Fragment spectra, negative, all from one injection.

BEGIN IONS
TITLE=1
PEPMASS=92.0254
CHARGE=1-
64.0067 2
65.0145 100 C3HN2- (loss of HCN)
92.0255 15 C4H2N3- (precursor)
END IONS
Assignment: C4H2N3-; most likely C4H3N3 as [M-H]-. No structure assigned. Likely class: Organonitrogen compounds. Estimated probability 0.99. Observed at 0.1 min. Collision energy 37.
Possible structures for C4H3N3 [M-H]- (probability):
2-(aminomethylidene)propanedinitrile, N#CC(C#N)=CN: 0.47
2-aminobut-2-enedinitrile, N#CC=C(N)C#N: 0.05
1H-pyrazole-4-carbonitrile, N#Cc1cn[nH]c1: 0.04
not listed: 0.44

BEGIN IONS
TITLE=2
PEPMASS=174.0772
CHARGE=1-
75.0087 5 C2H3O3- (loss of C5H9NO)
102.0561 100 C4H8NO2- (loss of C3H4O2)
116.0722 2
174.0780 3 C7H12NO4- (precursor)
END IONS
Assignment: C7H12NO4-; most likely C7H13NO4 as [M-H]-. No structure assigned. Likely class: Carboxylic acids and derivatives. Estimated probability 0.98. Observed at 0.1 min. Collision energy 37.

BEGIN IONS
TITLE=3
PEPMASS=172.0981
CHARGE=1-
57.0342 9 C3H5O-
58.0298 4
84.0819 28 C5H10N- (loss of C3H4O3)
85.0295 100 C4H5O2- (loss of C4H9NO)
86.0612 14 C4H8NO- (loss of C4H6O2)
101.0244 3
121.1427 2
128.0710 3
145.0526 3
172.0983 81 C8H14NO3- (precursor)
END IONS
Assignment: C8H14NO3-; most likely C8H15NO3 as [M-H]-. No structure assigned. Estimated probability 0.99. Observed at 0.1 min. Collision energy 37.
Possible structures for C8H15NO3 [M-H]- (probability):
CC(C)(C(=O)O)N1CCOCC1: 0.33
not listed: 0.67

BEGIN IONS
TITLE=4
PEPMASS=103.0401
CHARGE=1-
57.0344 4 C3H5O- (loss of CH2O2)
59.0137 100 C2H3O2- (loss of C2H4O)
96.8767 3
103.0399 7 C4H7O3- (precursor)
END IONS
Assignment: Ion formula C4H7O3-; adduct and structure open. Estimated probability 1.00. Observed at 0.1 min. Collision energy 37.

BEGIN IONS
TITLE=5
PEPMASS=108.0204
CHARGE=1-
65.0143 21 C3HN2- (loss of HNCO)
66.0347 16
84.8777 13
90.0097 100 C4N3- (loss of H2O)
108.0201 23 C4H2N3O- (precursor)
END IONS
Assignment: C4H2N3O-; most likely C4H3N3O as [M-H]-. No structure assigned. Estimated probability 0.98. Observed at 0.1 min. Collision energy 37.
Possible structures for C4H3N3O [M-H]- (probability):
2-[amino(hydroxy)methylidene]propanedinitrile, N#CC(C#N)=C(N)O: 0.20
N#CCC(C#N)=NO (in silico): 0.11
2-[(hydroxyamino)methylidene]propanedinitrile, N#CC(C#N)=CNO: 0.07
not listed: 0.62

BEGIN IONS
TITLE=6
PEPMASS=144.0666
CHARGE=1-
58.0297 100 C2H4NO- (loss of C4H6O2)
102.0562 52 C4H8NO2- (loss of C2H2O)
117.0214 20
144.0670 14 C6H10NO3- (precursor)
END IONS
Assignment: C6H10NO3-; most likely C6H11NO3 as [M-H]-. No structure assigned. Estimated probability 1.00. Observed at 0.2 min. Collision energy 37.
Possible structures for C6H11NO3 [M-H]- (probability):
4-acetamidobutanoate, CC(=O)NCCCC(=O)O: 0.31
3-acetamidobutanoic acid, CC(=O)NC(C)CC(=O)O: 0.12
2-acetamidobutanoic acid, CCC(NC(C)=O)C(=O)O: 0.06
not listed: 0.51

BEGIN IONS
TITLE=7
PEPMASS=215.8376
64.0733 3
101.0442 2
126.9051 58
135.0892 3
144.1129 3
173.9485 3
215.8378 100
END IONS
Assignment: No confident match or formula. Observed at 0.2 min. Collision energy 37.

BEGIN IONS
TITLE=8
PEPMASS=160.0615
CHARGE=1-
59.0137 100 C2H3O2-
74.0247 33 C2H4NO2- (loss of C4H6O2)
85.0300 7 C4H5O2- (loss of C2H5NO2)
91.0745 5
141.9509 5
END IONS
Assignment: Ion formula C6H10NO4-; adduct and structure open. Estimated probability 1.00. Observed at 0.2 min. Collision energy 37.

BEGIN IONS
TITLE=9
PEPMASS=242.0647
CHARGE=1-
102.0560 100 C4H8NO2-
130.0871 13 C6H12NO2-
139.9072 7
146.8344 7
170.0434 34 C5H9NNaO4- (loss of C3H4O2)
174.0773 25 C7H12NO4- (loss of CHNaO2)
212.0231 7
END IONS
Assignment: Ion formula C8H13NNaO6-; adduct and structure open. Another ion of the same compound would help confirm this. Estimated probability 0.93. Observed at 0.3 min. Collision energy 37.

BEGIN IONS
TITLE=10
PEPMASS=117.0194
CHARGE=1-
73.0294 69 C3H5O2- (loss of CO2)
80.1127 7
90.0096 52
117.0207 100 C4H5O4- (precursor)
END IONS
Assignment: C4H5O4-; most likely C4H6O4 as [M-H]-. No structure assigned. Estimated probability 0.95. Observed at 0.3 min. Collision energy 37.
Possible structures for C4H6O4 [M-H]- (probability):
Succinic acid, O=C(O)CCC(=O)O: 0.36
not listed: 0.64

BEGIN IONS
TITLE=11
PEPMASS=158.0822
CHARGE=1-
51.0225 23
72.0456 100 C3H6NO- (loss of C4H6O2)
83.0383 21
92.0743 23
92.9937 22
END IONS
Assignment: Ion formula C7H12NO3-; adduct and structure open. Estimated probability 0.96. Observed at 0.4 min. Collision energy 37.

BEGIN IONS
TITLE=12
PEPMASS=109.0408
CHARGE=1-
67.0301 100 C3H3N2- (loss of C2H2O)
71.0226 25
71.0266 47
82.0297 19 C4H4NO- (loss of HCN)
109.0406 18 C5H5N2O- (precursor)
END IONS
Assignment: C5H5N2O-; most likely C5H6N2O as [M-H]-. No structure assigned. Estimated probability 0.98. Observed at 0.4 min. Collision energy 37.
Possible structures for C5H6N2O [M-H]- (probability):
1-Acetylimidazole, CC(=O)n1ccnc1: 0.36
N-[(Z)-2-cyanoethenyl]acetamide, CC(=O)NC=CC#N: 0.03
not listed: 0.61

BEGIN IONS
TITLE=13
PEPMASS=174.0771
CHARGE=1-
75.0088 5 C2H3O3- (loss of C5H9NO)
86.0247 1
102.0561 100 C4H8NO2- (loss of C3H4O2)
116.0718 3
174.0779 2 C7H12NO4- (precursor)
END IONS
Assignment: C7H12NO4-; most likely C7H13NO4 as [M-H]-. No structure assigned. Likely class: Carboxylic acids and derivatives. Estimated probability 0.98. Observed at 0.5 min. Collision energy 37.

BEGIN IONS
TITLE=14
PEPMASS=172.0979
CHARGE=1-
57.0343 16 C3H5O-
83.0506 3
84.0819 27 C5H10N- (loss of C3H4O3)
85.0296 100 C4H5O2- (loss of C4H9NO)
86.0613 12 C4H8NO- (loss of C4H6O2)
128.0722 3
172.0983 79 C8H14NO3- (precursor)
END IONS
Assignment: C8H14NO3-; most likely C8H15NO3 as [M-H]-. No structure assigned. Estimated probability 0.99. Observed at 0.5 min. Collision energy 37.
Possible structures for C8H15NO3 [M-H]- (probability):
CC(C)(C(=O)O)N1CCOCC1: 0.33
not listed: 0.67

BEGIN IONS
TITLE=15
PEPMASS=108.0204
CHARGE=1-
58.9997 10
64.0066 12 C3N2-•
65.0143 24 C3HN2- (loss of HNCO)
66.0348 15
90.0097 100 C4N3- (loss of H2O)
108.0208 46 C4H2N3O- (precursor)
END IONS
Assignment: C4H2N3O-; most likely C4H3N3O as [M-H]-. No structure assigned. Estimated probability 0.98. Observed at 0.5 min. Collision energy 37.
Possible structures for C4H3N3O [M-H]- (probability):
2-[amino(hydroxy)methylidene]propanedinitrile, N#CC(C#N)=C(N)O: 0.20
N#CCC(C#N)=NO (in silico): 0.11
2-[(hydroxyamino)methylidene]propanedinitrile, N#CC(C#N)=CNO: 0.07
not listed: 0.62

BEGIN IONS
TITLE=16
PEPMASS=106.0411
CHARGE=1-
65.0144 20 C3HN2- (loss of C2H3N)
72.0978 8
79.0301 6 C4H3N2- (loss of HCN)
82.9529 4
106.0411 100 C5H4N3- (precursor)
END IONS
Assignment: Ion formula C5H4N3-; adduct and structure open. Estimated probability 0.99. Observed at 0.6 min. Collision energy 37.

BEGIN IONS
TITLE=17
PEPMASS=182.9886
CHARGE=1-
68.9958 85 CF3-
110.9761 3
112.9856 100 C2F3O2- (loss of CHF3)
129.9161 3
142.1298 3
END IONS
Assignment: Ion formula C3HF6O2-; adduct and structure open. Estimated probability 0.98. Observed at 0.6 min. Collision energy 37.

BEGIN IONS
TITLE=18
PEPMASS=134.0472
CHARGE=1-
68.9051 3
71.0391 14
92.0254 10 C4H2N3- (loss of CH2N2)
107.0363 24 C4H3N4- (loss of HCN)
134.0472 100 C5H4N5- (precursor)
END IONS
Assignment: Ion formula C5H4N5-; adduct and structure open. Estimated probability 1.00. Observed at 0.6 min. Collision energy 37.

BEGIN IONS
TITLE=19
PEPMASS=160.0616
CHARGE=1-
57.9934 9 CNO2-
59.0138 100 C2H3O2-
74.0250 27 C2H4NO2- (loss of C4H6O2)
85.0297 10 C4H5O2- (loss of C2H5NO2)
116.1370 6
END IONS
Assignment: Ion formula C6H10NO4-; adduct and structure open. Estimated probability 1.00. Observed at 0.7 min. Collision energy 37.

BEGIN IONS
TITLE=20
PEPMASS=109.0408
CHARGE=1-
60.0487 12
67.0301 100 C3H3N2- (loss of C2H2O)
82.0300 14 C4H4NO- (loss of HCN)
109.0408 25 C5H5N2O- (precursor)
END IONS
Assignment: C5H5N2O-; most likely C5H6N2O as [M-H]-. No structure assigned. Estimated probability 0.98. Observed at 0.8 min. Collision energy 37.
Possible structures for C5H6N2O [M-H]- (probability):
1-Acetylimidazole, CC(=O)n1ccnc1: 0.30
not listed: 0.70

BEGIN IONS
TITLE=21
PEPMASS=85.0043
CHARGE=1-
53.0270 1
57.9935 6 CNO2- (loss of HCN)
74.9146 1
85.0044 100 C2HN2O2- (precursor)
END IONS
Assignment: C2HN2O2-; most likely C2H2N2O2 as [M-H]-. No structure assigned. Estimated probability 0.94. Observed at 0.9 min. Collision energy 37.
Possible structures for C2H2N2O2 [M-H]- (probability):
1-cyano-N-hydroxyformamide, N#CC(=O)NO: 0.28
not listed: 0.72

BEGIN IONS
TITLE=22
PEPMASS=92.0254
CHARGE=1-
64.0067 2
65.0145 100 C3HN2- (loss of HCN)
65.0676 1
92.0255 14 C4H2N3- (precursor)
END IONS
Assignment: C4H2N3-; most likely C4H3N3 as [M-H]-. No structure assigned. Estimated probability 0.94. Observed at 0.9 min. Collision energy 37.

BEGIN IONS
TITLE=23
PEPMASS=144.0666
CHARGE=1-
56.0180 15
58.0296 100 C2H4NO- (loss of C4H6O2)
102.0555 30 C4H8NO2- (loss of C2H2O)
117.0207 30
END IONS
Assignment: C6H10NO3-; most likely C6H11NO3 as [M-H]-. No structure assigned. Likely class: Carboxylic acids and derivatives. Estimated probability 0.99. Observed at 1.0 min. Collision energy 37.
Possible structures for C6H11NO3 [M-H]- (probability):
4-acetamidobutanoate, CC(=O)NCCCC(=O)O: 0.31
3-acetamidobutanoic acid, CC(=O)NC(C)CC(=O)O: 0.12
2-acetamidobutanoic acid, CCC(NC(C)=O)C(=O)O: 0.06
not listed: 0.51

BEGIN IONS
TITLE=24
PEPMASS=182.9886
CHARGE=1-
68.9958 79 CF3-
81.9729 3
112.9856 100 C2F3O2- (loss of CHF3)
END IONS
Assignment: Ion formula C3HF6O2-; adduct and structure open. Estimated probability 0.94. Observed at 1.0 min. Collision energy 37.

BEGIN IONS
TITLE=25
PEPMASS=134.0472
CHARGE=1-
54.0631 3
63.0799 3
71.0411 22
92.0255 13 C4H2N3- (loss of CH2N2)
107.0363 43 C4H3N4- (loss of HCN)
134.0472 100 C5H4N5- (precursor)
END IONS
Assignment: Ion formula C5H4N5-; adduct and structure open. Estimated probability 1.00. Observed at 1.0 min. Collision energy 37.

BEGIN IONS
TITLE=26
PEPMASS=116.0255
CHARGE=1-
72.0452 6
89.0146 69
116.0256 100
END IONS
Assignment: C6H2N3-; most likely C6H3N3 as [M-H]-. No structure assigned. Estimated probability 0.99. Observed at 1.1 min. Collision energy 37.

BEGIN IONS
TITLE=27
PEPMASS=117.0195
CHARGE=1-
72.8861 9
73.0295 67 C3H5O2- (loss of CO2)
89.0013 7
90.0097 25
99.9260 7
117.0207 100 C4H5O4- (precursor)
END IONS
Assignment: C4H5O4-; most likely C4H6O4 as [M-H]-. No structure assigned. Estimated probability 0.95. Observed at 1.2 min. Collision energy 37.
Possible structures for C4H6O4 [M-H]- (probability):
Methylmalonic acid, CC(C(=O)O)C(=O)O: 0.39
Succinic acid, O=C(O)CCC(=O)O: 0.12
2-hydroxy-3-oxobutanoic acid, CC(=O)C(O)C(=O)O: 0.04
CC(O)C(=O)C(=O)O: 0.03
not listed: 0.42

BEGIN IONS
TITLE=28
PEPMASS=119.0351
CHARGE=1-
50.0634 5
72.9932 81 C2HO3- (loss of C2H6O)
75.0089 67 C2H3O3- (loss of C2H4O)
119.0355 100 C4H7O4- (precursor)
END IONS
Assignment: Ion formula C4H7O4-; adduct and structure open. Estimated probability 1.00. Observed at 1.4 min. Collision energy 37.

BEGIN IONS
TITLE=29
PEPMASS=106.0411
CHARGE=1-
62.9863 4
65.0144 28 C3HN2- (loss of C2H3N)
79.0300 7 C4H3N2- (loss of HCN)
106.0410 100 C5H4N3- (precursor)
END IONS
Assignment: Ion formula C5H4N3-; adduct and structure open. May be an in-source fragment. Estimated probability 0.99. Observed at 1.4 min. Collision energy 37.

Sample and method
Sample origin: Mus musculus
Acquired on: Thermo Q Exactive Plus Orbitrap
Preparation in this study: Hepatocytes extracted on dry ice with 80:20 methanol:water, dried, reconstituted in acetonitrile:methanol:water; mixed mode HILICpak VT50 2D column, Q Exactive Plus, negative ESI, full MS 65-975 m/z.
Genotype: GLS2 knockout
Time: 60 min after glutamine
Treatment: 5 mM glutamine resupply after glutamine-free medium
Material: primary hepatocytes
Run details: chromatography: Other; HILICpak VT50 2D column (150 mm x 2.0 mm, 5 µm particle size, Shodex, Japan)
Title: GLS2KO vs WT mouse hepatocytes
